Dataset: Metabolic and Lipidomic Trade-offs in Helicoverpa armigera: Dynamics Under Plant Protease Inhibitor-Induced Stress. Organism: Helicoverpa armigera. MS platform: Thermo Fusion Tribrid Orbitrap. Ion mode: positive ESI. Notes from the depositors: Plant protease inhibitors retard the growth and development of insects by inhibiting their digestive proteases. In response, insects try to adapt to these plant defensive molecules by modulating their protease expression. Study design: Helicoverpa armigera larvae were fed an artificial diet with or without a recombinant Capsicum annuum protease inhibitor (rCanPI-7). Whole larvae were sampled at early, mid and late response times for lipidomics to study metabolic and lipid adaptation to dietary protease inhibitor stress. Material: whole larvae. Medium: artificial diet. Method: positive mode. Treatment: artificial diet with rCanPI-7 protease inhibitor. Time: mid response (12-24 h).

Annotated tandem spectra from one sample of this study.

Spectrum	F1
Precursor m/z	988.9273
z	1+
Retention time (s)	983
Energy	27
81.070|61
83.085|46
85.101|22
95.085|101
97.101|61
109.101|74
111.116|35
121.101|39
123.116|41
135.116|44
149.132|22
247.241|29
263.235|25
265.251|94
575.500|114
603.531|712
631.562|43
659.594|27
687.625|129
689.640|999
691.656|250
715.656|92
triacylglycerol; TG 60:2; C63H118O6; [M+NH4]+.
Assigned peaks: m/z 81.070 C6H9+; m/z 83.085 C6H11+; m/z 95.085 C7H11+; m/z 97.101 C7H13+; m/z 109.101 C8H13+; m/z 123.116 C9H15+; m/z 135.116 C10H15+; m/z 265.251 C18H33O+; m/z 575.500 C37H67O4+; m/z 603.531 C39H71O4+; m/z 631.562 C41H75O4+; m/z 687.625 C45H83O4+; m/z 689.640 C45H85O4+; m/z 691.656 C45H87O4+; m/z 715.656 C47H87O4+

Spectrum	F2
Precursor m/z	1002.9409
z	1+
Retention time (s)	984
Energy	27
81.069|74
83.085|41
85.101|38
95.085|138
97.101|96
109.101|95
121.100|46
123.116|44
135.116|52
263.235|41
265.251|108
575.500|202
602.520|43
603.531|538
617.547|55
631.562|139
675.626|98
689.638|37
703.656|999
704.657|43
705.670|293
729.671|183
[M+NH4]+ of TG 61:2, C64H120O6 (rule-based lipid annotation).
Assigned peaks: m/z 81.069 C6H9+; m/z 83.085 C6H11+; m/z 95.085 C7H11+; m/z 97.101 C7H13+; m/z 109.101 C8H13+; m/z 121.100 C9H13+; m/z 123.116 C9H15+; m/z 135.116 C10H15+; m/z 263.235 C18H31O+; m/z 265.251 C18H33O+; m/z 575.500 C37H67O4+; m/z 603.531 C39H71O4+; m/z 617.547 C40H73O4+; m/z 631.562 C41H75O4+; m/z 675.626 C44H83O4+; m/z 703.656 C46H87O4+; m/z 705.670 C46H89O4+; m/z 729.671 C48H89O4+

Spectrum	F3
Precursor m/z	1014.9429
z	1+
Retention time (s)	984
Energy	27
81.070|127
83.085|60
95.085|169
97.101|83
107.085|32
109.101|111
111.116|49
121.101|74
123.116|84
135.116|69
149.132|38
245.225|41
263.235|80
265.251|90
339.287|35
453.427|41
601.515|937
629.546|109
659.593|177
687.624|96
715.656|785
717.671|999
[M+NH4]+ of TG 62:3, C65H120O6 (rule-based lipid annotation).
Assigned peaks: m/z 81.070 C6H9+; m/z 83.085 C6H11+; m/z 95.085 C7H11+; m/z 97.101 C7H13+; m/z 109.101 C8H13+; m/z 111.116 C8H15+; m/z 121.101 C9H13+; m/z 123.116 C9H15+; m/z 135.116 C10H15+; m/z 245.225 C18H29+; m/z 263.235 C18H31O+; m/z 265.251 C18H33O+; m/z 453.427 C29H57O3+; m/z 601.515 C39H69O4+; m/z 629.546 C41H73O4+; m/z 659.593 C43H79O4+; m/z 687.624 C45H83O4+; m/z 715.656 C47H87O4+; m/z 717.671 C47H89O4+
